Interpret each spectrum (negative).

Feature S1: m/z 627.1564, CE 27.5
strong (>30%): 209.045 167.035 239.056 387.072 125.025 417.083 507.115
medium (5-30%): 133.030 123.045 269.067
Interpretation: C27H31O17-; most likely C27H32O17 as [M-H]-. No structure assigned.
Peak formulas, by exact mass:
123.045 C7H7O2-
125.025 C6H5O3-
133.030 C8H5O2-
167.035 C8H7O4-
209.045 C10H9O5-
239.056 C11H11O6-
269.067 C12H13O7-
387.072 C19H15O9-
417.083 C20H17O10-
507.115 C23H23O13- (C4H8O4 lost)

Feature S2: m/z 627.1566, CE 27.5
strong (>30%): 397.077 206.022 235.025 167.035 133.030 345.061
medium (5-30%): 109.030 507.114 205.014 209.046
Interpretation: C27H31O17-; most likely C27H32O17 as [M-H]-. No structure assigned.
Peak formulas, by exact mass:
109.030 C6H5O2-
133.030 C8H5O2-
167.035 C8H7O4-
206.022 C10H6O5-•
209.046 C10H9O5-
235.025 C11H7O6-
345.061 C17H13O8-
397.077 C17H17O11-
507.114 C23H23O13- (C4H8O4 lost)

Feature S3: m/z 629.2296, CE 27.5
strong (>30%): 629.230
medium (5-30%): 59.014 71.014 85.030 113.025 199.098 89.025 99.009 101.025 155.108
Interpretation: C25H41O18-; most likely C25H42O18 as [M-H]-. No structure assigned.
Peak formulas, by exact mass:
59.014 C2H3O2-
71.014 C3H3O2-
85.030 C4H5O2-
89.025 C3H5O3-
99.009 C4H3O3-
101.025 C4H5O3-
113.025 C5H5O3-
155.108 C9H15O2-
199.098 C10H15O4-
629.230 precursor

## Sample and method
Species named by the depositors: Tamarindus indica
Acquired on: Q Exactive
Data set: Reference metabolome of Tamarindus indica, several tissues, redundant spectra removed
